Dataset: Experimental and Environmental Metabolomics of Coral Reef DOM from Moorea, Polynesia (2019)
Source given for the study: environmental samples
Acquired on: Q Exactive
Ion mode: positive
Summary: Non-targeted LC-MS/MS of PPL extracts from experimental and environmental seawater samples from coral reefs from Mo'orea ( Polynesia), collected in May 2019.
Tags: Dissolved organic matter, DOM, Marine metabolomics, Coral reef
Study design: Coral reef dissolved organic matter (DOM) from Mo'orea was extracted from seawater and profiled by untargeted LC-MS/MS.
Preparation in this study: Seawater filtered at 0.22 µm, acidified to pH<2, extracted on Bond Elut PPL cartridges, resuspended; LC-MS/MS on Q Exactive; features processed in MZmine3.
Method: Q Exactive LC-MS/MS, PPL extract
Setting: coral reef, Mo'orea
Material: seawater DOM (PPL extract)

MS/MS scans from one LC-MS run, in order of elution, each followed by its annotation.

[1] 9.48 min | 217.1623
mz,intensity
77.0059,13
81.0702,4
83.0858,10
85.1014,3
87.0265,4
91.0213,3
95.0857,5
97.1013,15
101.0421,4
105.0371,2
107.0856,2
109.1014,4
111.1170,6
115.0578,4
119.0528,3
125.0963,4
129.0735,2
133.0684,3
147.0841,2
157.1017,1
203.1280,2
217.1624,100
Likely formula C12H24OS ([M+H]+, ion C12H25OS+).
Peaks:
m/z 77.0059 C2H5OS+ loss of C10H20
m/z 81.0702 C6H9+ loss of C6H16OS
m/z 83.0858 C6H11+ loss of C6H14OS
m/z 85.1014 C6H13+ loss of C6H12OS
m/z 87.0265 C4H7S+ loss of C8H18O
m/z 91.0213 C3H7OS+ loss of C9H18
m/z 95.0857 C7H11+ loss of C5H14OS
m/z 97.1013 C7H13+ loss of C5H12OS
m/z 101.0421 C5H9S+ loss of C7H16O
m/z 105.0371 C4H9OS+ loss of C8H16
m/z 107.0856 C8H11+ loss of C4H14OS
m/z 109.1014 C8H13+ loss of C4H12OS
m/z 111.1170 C8H15+ loss of C4H10OS
m/z 115.0578 C6H11S+ loss of C6H14O
m/z 119.0528 C5H11OS+ loss of C7H14
m/z 125.0963 C8H13O+ loss of C4H12S
m/z 129.0735 C7H13S+ loss of C5H12O
m/z 133.0684 C6H13OS+ loss of C6H12
m/z 147.0841 C7H15OS+ loss of C5H10
m/z 217.1624 C12H25OS+ (precursor)

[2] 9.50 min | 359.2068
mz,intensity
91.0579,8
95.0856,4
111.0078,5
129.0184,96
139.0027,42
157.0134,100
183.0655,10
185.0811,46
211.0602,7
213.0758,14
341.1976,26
Ion formula C18H31O7+; adduct and structure open. Likely class: Carboxylic acids and derivatives.
Peaks:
m/z 95.0856 C7H11+
m/z 111.0078 C5H3O3+
m/z 129.0184 C5H5O4+
m/z 157.0134 C6H5O5+
m/z 183.0655 C9H11O4+ loss of C9H20O3
m/z 185.0811 C9H13O4+ loss of C9H18O3
m/z 213.0758 C10H13O5+ loss of C8H18O2

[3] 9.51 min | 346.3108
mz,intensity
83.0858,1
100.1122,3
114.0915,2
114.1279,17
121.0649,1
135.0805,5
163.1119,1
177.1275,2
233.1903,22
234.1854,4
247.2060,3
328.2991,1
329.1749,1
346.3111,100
Likely formula C23H39NO ([M+H]+, ion C23H40NO+).
Peaks:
m/z 83.0858 C6H11+
m/z 100.1122 C6H14N+
m/z 114.0915 C6H12NO+
m/z 114.1279 C7H16N+
m/z 121.0649 C8H9O+
m/z 135.0805 C9H11O+
m/z 163.1119 C11H15O+ loss of C12H25N
m/z 177.1275 C12H17O+ loss of C11H23N
m/z 233.1903 C16H25O+ loss of C7H15N
m/z 234.1854 C15H24NO+ loss of C8H16
m/z 247.2060 C17H27O+ loss of C6H13N
m/z 346.3111 C23H40NO+ (precursor)

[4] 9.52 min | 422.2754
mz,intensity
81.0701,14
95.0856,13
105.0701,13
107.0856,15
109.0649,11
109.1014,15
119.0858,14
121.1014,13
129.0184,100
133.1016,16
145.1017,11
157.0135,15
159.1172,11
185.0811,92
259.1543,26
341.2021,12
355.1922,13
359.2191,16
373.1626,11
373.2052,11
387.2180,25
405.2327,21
Likely formula C20H36O8 ([M+NH4]+, ion C20H40NO8+).
Peaks:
m/z 81.0701 C6H9+
m/z 95.0856 C7H11+
m/z 105.0701 C8H9+
m/z 107.0856 C8H11+
m/z 109.0649 C7H9O+
m/z 109.1014 C8H13+
m/z 119.0858 C9H11+
m/z 121.1014 C9H13+
m/z 129.0184 C5H5O4+
m/z 133.1016 C10H13+
m/z 145.1017 C11H13+
m/z 157.0135 C6H5O5+
m/z 159.1172 C12H15+
m/z 185.0811 C9H13O4+
m/z 259.1543 C13H23O5+ loss of C7H17NO3

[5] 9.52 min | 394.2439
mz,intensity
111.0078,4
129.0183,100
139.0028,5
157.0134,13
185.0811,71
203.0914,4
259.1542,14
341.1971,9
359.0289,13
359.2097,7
Likely formula C18H32O8 ([M+NH4]+, ion C18H36NO8+). Likely class: Carboxylic acids and derivatives.
Peaks:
m/z 111.0078 C5H3O3+
m/z 129.0183 C5H5O4+
m/z 157.0134 C6H5O5+
m/z 185.0811 C9H13O4+
m/z 203.0914 C9H15O5+ loss of C9H21NO3
m/z 259.1542 C13H23O5+ loss of C5H13NO3
m/z 341.1971 C18H29O6+ loss of 2 H2O + NH3

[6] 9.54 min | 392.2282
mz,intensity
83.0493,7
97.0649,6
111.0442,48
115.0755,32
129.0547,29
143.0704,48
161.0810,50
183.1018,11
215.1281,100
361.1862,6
Likely formula C18H30O8 ([M+NH4]+, ion C18H34NO8+).
Peaks:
m/z 83.0493 C5H7O+
m/z 97.0649 C6H9O+
m/z 111.0442 C6H7O2+
m/z 115.0755 C6H11O2+
m/z 129.0547 C6H9O3+
m/z 143.0704 C7H11O3+
m/z 161.0810 C7H13O4+
m/z 183.1018 C10H15O3+
m/z 215.1281 C11H19O4+ loss of C7H15NO4
m/z 361.1862 C17H29O8+ loss of CH5N
Candidates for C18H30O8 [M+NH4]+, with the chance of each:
COC(=O)CCCCC(=O)OCCCCOC(=O)CCCCC(=O)OC 0.27
not listed 0.73

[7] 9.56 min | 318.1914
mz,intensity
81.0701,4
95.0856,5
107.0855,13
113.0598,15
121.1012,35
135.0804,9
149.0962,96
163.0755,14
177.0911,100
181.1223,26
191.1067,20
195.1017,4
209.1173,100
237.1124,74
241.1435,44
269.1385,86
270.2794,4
Likely formula C15H24O6 ([M+NH4]+, ion C15H28NO6+).
Peaks:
m/z 81.0701 C6H9+
m/z 95.0856 C7H11+
m/z 107.0855 C8H11+
m/z 113.0598 C6H9O2+
m/z 121.1012 C9H13+ loss of C6H15NO6
m/z 135.0804 C9H11O+ loss of C6H17NO5
m/z 149.0962 C10H13O+ loss of C5H15NO5
m/z 163.0755 C10H11O2+ loss of C5H17NO4
m/z 181.1223 C11H17O2+ loss of C4H11NO4
m/z 191.1067 C12H15O2+ loss of C3H13NO4
m/z 209.1173 C12H17O3+ loss of C3H11NO3
m/z 237.1124 C13H17O4+ loss of C2H11NO2
m/z 241.1435 C13H21O4+ loss of C2H7NO2
m/z 269.1385 C14H21O5+ loss of CH7NO

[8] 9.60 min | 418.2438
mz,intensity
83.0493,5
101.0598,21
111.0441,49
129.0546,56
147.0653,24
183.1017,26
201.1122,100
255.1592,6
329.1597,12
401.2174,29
Level 3: C20H32O8 | [M+NH4]+ | (AA-BD)2 cylic or isomer | O=C1CCCCC(=O)OCCCCOC(=O)CCCCC(=O)OCCCCO1.
Peaks:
m/z 83.0493 C5H7O+
m/z 101.0598 C5H9O2+
m/z 111.0441 C6H7O2+
m/z 129.0546 C6H9O3+
m/z 147.0653 C6H11O4+
m/z 183.1017 C10H15O3+
m/z 201.1122 C10H17O4+
m/z 255.1592 C14H23O4+ loss of C6H13NO4
m/z 401.2174 C20H33O8+ loss of NH3

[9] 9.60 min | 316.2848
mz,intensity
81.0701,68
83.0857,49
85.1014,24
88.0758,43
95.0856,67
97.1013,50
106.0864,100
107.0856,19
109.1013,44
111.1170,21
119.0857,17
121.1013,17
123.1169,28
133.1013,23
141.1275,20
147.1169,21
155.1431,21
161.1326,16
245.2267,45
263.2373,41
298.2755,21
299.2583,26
Ion formula C18H38NO3+; adduct and structure open.
Peaks:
m/z 81.0701 C6H9+
m/z 83.0857 C6H11+
m/z 85.1014 C6H13+
m/z 95.0856 C7H11+
m/z 97.1013 C7H13+
m/z 107.0856 C8H11+
m/z 109.1013 C8H13+
m/z 111.1170 C8H15+
m/z 119.0857 C9H11+ loss of C9H27NO3
m/z 121.1013 C9H13+ loss of C9H25NO3
m/z 123.1169 C9H15+ loss of C9H23NO3
m/z 133.1013 C10H13+ loss of C8H25NO3
m/z 141.1275 C9H17O+ loss of C9H21NO2
m/z 147.1169 C11H15+ loss of C7H23NO3
m/z 155.1431 C10H19O+ loss of C8H19NO2
m/z 161.1326 C12H17+ loss of C6H21NO3
m/z 245.2267 C18H29+ loss of H9NO3
m/z 263.2373 C18H31O+ loss of 2 H2O + NH3
m/z 299.2583 C18H35O3+ loss of NH3

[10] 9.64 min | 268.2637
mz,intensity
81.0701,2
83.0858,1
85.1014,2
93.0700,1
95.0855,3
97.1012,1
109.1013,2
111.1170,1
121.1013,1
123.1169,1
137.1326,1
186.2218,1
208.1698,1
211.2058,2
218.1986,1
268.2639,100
Ion formula C17H34NO+; adduct and structure open.
Peaks:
m/z 81.0701 C6H9+ loss of C11H25NO
m/z 83.0858 C6H11+ loss of C11H23NO
m/z 85.1014 C6H13+ loss of C11H21NO
m/z 93.0700 C7H9+ loss of C10H25NO
m/z 95.0855 C7H11+ loss of C10H23NO
m/z 97.1012 C7H13+ loss of C10H21NO
m/z 109.1013 C8H13+ loss of C9H21NO
m/z 111.1170 C8H15+ loss of C9H19NO
m/z 121.1013 C9H13+ loss of C8H21NO
m/z 123.1169 C9H15+ loss of C8H19NO
m/z 137.1326 C10H17+ loss of C7H17NO
m/z 186.2218 C12H28N+ loss of C5H6O
m/z 211.2058 C14H27O+ loss of C3H7N
m/z 268.2639 C17H34NO+ (precursor)

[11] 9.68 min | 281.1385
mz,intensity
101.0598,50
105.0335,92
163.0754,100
Ion formula C15H21O5+; adduct and structure open. Likely class: Benzene and substituted derivatives.
Peaks:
m/z 101.0598 C5H9O2+ loss of C10H12O3
m/z 105.0335 C7H5O+ loss of C8H16O4
m/z 163.0754 C10H11O2+ loss of C5H10O3

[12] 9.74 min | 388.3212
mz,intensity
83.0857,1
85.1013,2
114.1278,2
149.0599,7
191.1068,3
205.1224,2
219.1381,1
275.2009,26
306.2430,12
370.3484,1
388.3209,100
Ion formula C25H42NO2+; adduct and structure open.
Peaks:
m/z 83.0857 C6H11+
m/z 85.1013 C6H13+
m/z 114.1278 C7H16N+
m/z 149.0599 C9H9O2+
m/z 191.1068 C12H15O2+ loss of C13H27N
m/z 205.1224 C13H17O2+ loss of C12H25N
m/z 219.1381 C14H19O2+ loss of C11H23N
m/z 275.2009 C18H27O2+ loss of C7H15N
m/z 306.2430 C19H32NO2+ loss of C6H10
m/z 388.3209 C25H42NO2+ (precursor)

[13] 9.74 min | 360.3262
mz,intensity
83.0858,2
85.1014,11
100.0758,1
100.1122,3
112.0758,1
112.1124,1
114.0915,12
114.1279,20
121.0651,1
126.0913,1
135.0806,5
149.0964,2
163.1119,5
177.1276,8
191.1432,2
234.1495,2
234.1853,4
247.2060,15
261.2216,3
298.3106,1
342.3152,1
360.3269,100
Likely formula C24H41NO ([M+H]+, ion C24H42NO+).
Peaks:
m/z 83.0858 C6H11+
m/z 85.1014 C6H13+
m/z 100.0758 C5H10NO+
m/z 100.1122 C6H14N+
m/z 112.0758 C6H10NO+
m/z 112.1124 C7H14N+
m/z 114.0915 C6H12NO+
m/z 114.1279 C7H16N+
m/z 121.0651 C8H9O+
m/z 126.0913 C7H12NO+
m/z 135.0806 C9H11O+
m/z 149.0964 C10H13O+
m/z 163.1119 C11H15O+ loss of C13H27N
m/z 177.1276 C12H17O+ loss of C12H25N
m/z 191.1432 C13H19O+ loss of C11H23N
m/z 234.1853 C15H24NO+ loss of C9H18
m/z 247.2060 C17H27O+ loss of C7H15N
m/z 261.2216 C18H29O+ loss of C6H13N
m/z 342.3152 C24H40N+ loss of H2O
m/z 360.3269 C24H42NO+ (precursor)

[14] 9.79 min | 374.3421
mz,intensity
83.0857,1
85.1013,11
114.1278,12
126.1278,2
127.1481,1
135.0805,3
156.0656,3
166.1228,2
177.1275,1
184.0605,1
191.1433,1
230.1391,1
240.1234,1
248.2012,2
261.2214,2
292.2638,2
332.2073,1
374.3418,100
Likely formula C25H43NO ([M+H]+, ion C25H44NO+). Likely class: Benzene and substituted derivatives.
Peaks:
m/z 83.0857 C6H11+
m/z 85.1013 C6H13+
m/z 114.1278 C7H16N+
m/z 126.1278 C8H16N+
m/z 127.1481 C9H19+
m/z 135.0805 C9H11O+
m/z 166.1228 C10H16NO+
m/z 177.1275 C12H17O+ loss of C13H27N
m/z 191.1433 C13H19O+ loss of C12H25N
m/z 248.2012 C16H26NO+ loss of C9H18
m/z 261.2214 C18H29O+ loss of C7H15N
m/z 292.2638 C19H34NO+ loss of C6H10
m/z 374.3418 C25H44NO+ (precursor)

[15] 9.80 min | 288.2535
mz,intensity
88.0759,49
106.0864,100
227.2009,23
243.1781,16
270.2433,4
Lauryl diethanolamide, CCCCCCCCCCCC(=O)N(CCO)CCO or a close isomer (C16H33NO3, [M+H]+). Likely class: Fatty Acyls.
Peaks:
m/z 88.0759 C4H10NO+
m/z 106.0864 C4H12NO2+ loss of C12H22O
m/z 227.2009 C14H27O2+ loss of C2H7NO
m/z 270.2433 C16H32NO2+ loss of H2O
Candidates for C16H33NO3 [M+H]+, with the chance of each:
Lauryl diethanolamide, CCCCCCCCCCCC(=O)N(CCO)CCO 0.10
not listed 0.90

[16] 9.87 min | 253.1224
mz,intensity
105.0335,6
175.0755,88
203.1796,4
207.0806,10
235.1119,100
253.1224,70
Likely formula C17H16O2 ([M+H]+, ion C17H17O2+).
Peaks:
m/z 105.0335 C7H5O+ loss of C10H12O
m/z 175.0755 C11H11O2+ loss of C6H6
m/z 207.0806 C15H11O+ loss of C2H6O
m/z 235.1119 C17H15O+ loss of H2O
m/z 253.1224 C17H17O2+ (precursor)

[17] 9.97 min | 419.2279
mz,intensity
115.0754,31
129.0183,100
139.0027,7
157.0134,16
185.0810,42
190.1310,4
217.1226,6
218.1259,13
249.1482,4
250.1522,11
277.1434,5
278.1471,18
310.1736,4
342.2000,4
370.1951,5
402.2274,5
Likely formula C20H34O9 ([M+H]+, ion C20H35O9+). Likely class: Carboxylic acids and derivatives.
Peaks:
m/z 115.0754 C6H11O2+
m/z 129.0183 C5H5O4+
m/z 157.0134 C6H5O5+
m/z 185.0810 C9H13O4+
m/z 217.1226 C14H17O2+
Candidates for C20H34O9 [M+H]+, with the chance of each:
CCCCOC(=O)COC(=O)CC(O)(CC(=O)OCCCC)C(=O)OCCCC 0.09
CCCCOC(=O)COC(=O)C(O)(CC(=O)OCCCC)CC(=O)OCCCC 0.09
not listed 0.82

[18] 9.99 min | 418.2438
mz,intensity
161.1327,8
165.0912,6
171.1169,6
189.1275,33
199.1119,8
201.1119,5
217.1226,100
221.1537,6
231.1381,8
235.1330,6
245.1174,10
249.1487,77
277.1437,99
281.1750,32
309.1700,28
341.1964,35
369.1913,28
Likely formula C20H32O8 ([M+NH4]+, ion C20H36NO8+).
Peaks:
m/z 161.1327 C12H17+
m/z 165.0912 C10H13O2+
m/z 171.1169 C13H15+
m/z 189.1275 C13H17O+
m/z 199.1119 C14H15O+
m/z 201.1119 C10H17O4+
m/z 217.1226 C14H17O2+
m/z 221.1537 C14H21O2+ loss of C6H15NO6
m/z 281.1750 C16H25O4+ loss of C4H11NO4
m/z 309.1700 C17H25O5+ loss of C3H11NO3
m/z 341.1964 C18H29O6+ loss of C2H7NO2
m/z 369.1913 C19H29O7+ loss of CH7NO

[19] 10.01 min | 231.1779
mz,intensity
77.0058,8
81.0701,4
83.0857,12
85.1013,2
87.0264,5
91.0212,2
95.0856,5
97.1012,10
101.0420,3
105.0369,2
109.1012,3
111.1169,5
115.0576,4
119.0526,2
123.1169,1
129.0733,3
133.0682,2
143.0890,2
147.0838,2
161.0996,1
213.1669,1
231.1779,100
Likely formula C13H26OS ([M+H]+, ion C13H27OS+).
Peaks:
m/z 77.0058 C2H5OS+ loss of C11H22
m/z 81.0701 C6H9+ loss of C7H18OS
m/z 83.0857 C6H11+ loss of C7H16OS
m/z 85.1013 C6H13+ loss of C7H14OS
m/z 87.0264 C4H7S+ loss of C9H20O
m/z 91.0212 C3H7OS+ loss of C10H20
m/z 95.0856 C7H11+ loss of C6H16OS
m/z 97.1012 C7H13+ loss of C6H14OS
m/z 101.0420 C5H9S+ loss of C8H18O
m/z 105.0369 C4H9OS+ loss of C9H18
m/z 109.1012 C8H13+ loss of C5H14OS
m/z 111.1169 C8H15+ loss of C5H12OS
m/z 115.0576 C6H11S+ loss of C7H16O
m/z 119.0526 C5H11OS+ loss of C8H16
m/z 123.1169 C9H15+ loss of C4H12OS
m/z 129.0733 C7H13S+ loss of C6H14O
m/z 133.0682 C6H13OS+ loss of C7H14
m/z 143.0890 C8H15S+ loss of C5H12O
m/z 147.0838 C7H15OS+ loss of C6H12
m/z 161.0996 C8H17OS+ loss of C5H10
m/z 213.1669 C13H25S+ loss of H2O
m/z 231.1779 C13H27OS+ (precursor)

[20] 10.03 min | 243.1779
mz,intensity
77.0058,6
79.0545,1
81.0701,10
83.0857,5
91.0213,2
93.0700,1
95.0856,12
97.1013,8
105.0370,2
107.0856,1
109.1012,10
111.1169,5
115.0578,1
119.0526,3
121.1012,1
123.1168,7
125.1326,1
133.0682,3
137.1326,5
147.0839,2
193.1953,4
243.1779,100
Ion formula C14H27OS+; adduct and structure open.
Peaks:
m/z 77.0058 C2H5OS+ loss of C12H22
m/z 79.0545 C6H7+ loss of C8H20OS
m/z 81.0701 C6H9+ loss of C8H18OS
m/z 83.0857 C6H11+ loss of C8H16OS
m/z 91.0213 C3H7OS+ loss of C11H20
m/z 93.0700 C7H9+ loss of C7H18OS
m/z 95.0856 C7H11+ loss of C7H16OS
m/z 97.1013 C7H13+ loss of C7H14OS
m/z 105.0370 C4H9OS+ loss of C10H18
m/z 107.0856 C8H11+ loss of C6H16OS
m/z 109.1012 C8H13+ loss of C6H14OS
m/z 111.1169 C8H15+ loss of C6H12OS
m/z 115.0578 C6H11S+ loss of C8H16O
m/z 119.0526 C5H11OS+ loss of C9H16
m/z 121.1012 C9H13+ loss of C5H14OS
m/z 123.1168 C9H15+ loss of C5H12OS
m/z 125.1326 C9H17+ loss of C5H10OS
m/z 133.0682 C6H13OS+ loss of C8H14
m/z 137.1326 C10H17+ loss of C4H10OS
m/z 147.0839 C7H15OS+ loss of C7H12
m/z 193.1953 C14H25+ loss of H2OS
m/z 243.1779 C14H27OS+ (precursor)

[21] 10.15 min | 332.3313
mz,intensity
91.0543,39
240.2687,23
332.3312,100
Ion formula C23H42N+; adduct and structure open. Likely class: Benzene and substituted derivatives.
Peaks:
m/z 91.0543 C7H7+
m/z 240.2687 C16H34N+ loss of C7H8
m/z 332.3312 C23H42N+ (precursor)

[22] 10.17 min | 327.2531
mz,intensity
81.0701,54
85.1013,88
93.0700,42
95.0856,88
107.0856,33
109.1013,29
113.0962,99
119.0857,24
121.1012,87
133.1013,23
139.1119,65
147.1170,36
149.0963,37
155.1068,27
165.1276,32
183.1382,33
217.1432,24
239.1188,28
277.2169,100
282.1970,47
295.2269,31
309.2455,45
Likely formula C19H34O4 ([M+H]+, ion C19H35O4+). Likely class: Fatty Acyls.
Peaks:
m/z 81.0701 C6H9+
m/z 85.1013 C6H13+
m/z 93.0700 C7H9+
m/z 95.0856 C7H11+
m/z 107.0856 C8H11+
m/z 109.1013 C8H13+
m/z 113.0962 C7H13O+
m/z 119.0857 C9H11+
m/z 121.1012 C9H13+
m/z 133.1013 C10H13+ loss of C9H22O4
m/z 139.1119 C9H15O+ loss of C10H20O3
m/z 147.1170 C11H15+ loss of C8H20O4
m/z 149.0963 C10H13O+ loss of C9H22O3
m/z 155.1068 C9H15O2+ loss of C10H20O2
m/z 165.1276 C11H17O+ loss of C8H18O3
m/z 183.1382 C11H19O2+ loss of C8H16O2
m/z 217.1432 C11H21O4+ loss of C8H14
m/z 277.2169 C18H29O2+ loss of CH6O2
m/z 295.2269 C18H31O3+ loss of CH4O

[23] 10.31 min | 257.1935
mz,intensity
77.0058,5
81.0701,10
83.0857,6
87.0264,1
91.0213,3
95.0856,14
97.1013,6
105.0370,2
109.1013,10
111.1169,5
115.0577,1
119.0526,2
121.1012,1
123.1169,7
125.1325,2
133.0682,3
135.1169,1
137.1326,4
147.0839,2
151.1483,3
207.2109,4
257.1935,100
Ion formula C15H29OS+; adduct and structure open.
Peaks:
m/z 77.0058 C2H5OS+ loss of C13H24
m/z 81.0701 C6H9+ loss of C9H20OS
m/z 83.0857 C6H11+ loss of C9H18OS
m/z 87.0264 C4H7S+ loss of C11H22O
m/z 91.0213 C3H7OS+ loss of C12H22
m/z 95.0856 C7H11+ loss of C8H18OS
m/z 97.1013 C7H13+ loss of C8H16OS
m/z 105.0370 C4H9OS+ loss of C11H20
m/z 109.1013 C8H13+ loss of C7H16OS
m/z 111.1169 C8H15+ loss of C7H14OS
m/z 115.0577 C6H11S+ loss of C9H18O
m/z 119.0526 C5H11OS+ loss of C10H18
m/z 121.1012 C9H13+ loss of C6H16OS
m/z 123.1169 C9H15+ loss of C6H14OS
m/z 125.1325 C9H17+ loss of C6H12OS
m/z 133.0682 C6H13OS+ loss of C9H16
m/z 135.1169 C10H15+ loss of C5H14OS
m/z 137.1326 C10H17+ loss of C5H12OS
m/z 147.0839 C7H15OS+ loss of C8H14
m/z 151.1483 C11H19+ loss of C4H10OS
m/z 207.2109 C15H27+ loss of H2OS
m/z 257.1935 C15H29OS+ (precursor)

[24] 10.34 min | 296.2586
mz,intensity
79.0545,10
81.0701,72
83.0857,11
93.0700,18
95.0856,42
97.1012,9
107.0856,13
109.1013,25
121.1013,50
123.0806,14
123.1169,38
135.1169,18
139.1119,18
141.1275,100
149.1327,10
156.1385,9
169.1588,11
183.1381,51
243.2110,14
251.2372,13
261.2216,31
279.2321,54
Ion formula C18H34NO2+; adduct and structure open.
Peaks:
m/z 79.0545 C6H7+
m/z 81.0701 C6H9+
m/z 83.0857 C6H11+
m/z 93.0700 C7H9+
m/z 95.0856 C7H11+
m/z 97.1012 C7H13+ loss of C11H21NO2
m/z 107.0856 C8H11+ loss of C10H23NO2
m/z 109.1013 C8H13+ loss of C10H21NO2
m/z 121.1013 C9H13+ loss of C9H21NO2
m/z 123.0806 C8H11O+ loss of C10H23NO
m/z 123.1169 C9H15+ loss of C9H19NO2
m/z 135.1169 C10H15+ loss of C8H19NO2
m/z 139.1119 C9H15O+ loss of C9H19NO
m/z 141.1275 C9H17O+ loss of C9H17NO
m/z 149.1327 C11H17+ loss of C7H17NO2
m/z 156.1385 C9H18NO+ loss of C9H16O
m/z 169.1588 C11H21O+ loss of C7H13NO
m/z 183.1381 C11H19O2+ loss of C7H15N
m/z 243.2110 C18H27+ loss of 2 H2O + NH3
m/z 251.2372 C17H31O+ loss of CH3NO
m/z 261.2216 C18H29O+ loss of H2O + NH3
m/z 279.2321 C18H31O2+ loss of NH3

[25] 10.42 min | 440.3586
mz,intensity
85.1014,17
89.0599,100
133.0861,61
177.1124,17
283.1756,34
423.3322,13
Likely formula C22H46O7 ([M+NH4]+, ion C22H50NO7+). Likely class: Organooxygen compounds.
Peaks:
m/z 85.1014 C6H13+
m/z 89.0599 C4H9O2+
m/z 133.0861 C6H13O3+
m/z 177.1124 C8H17O4+
m/z 283.1756 C12H27O7+ loss of C10H23N
m/z 423.3322 C22H47O7+ loss of NH3
Candidates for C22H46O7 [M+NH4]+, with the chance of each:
CCCCCCCCCCOCCOCCOCCOCCOCCOCCO 0.45
CC(C)CCCCCCCOCCOCCOCCOCCOCCOCCO 0.06
not listed 0.49
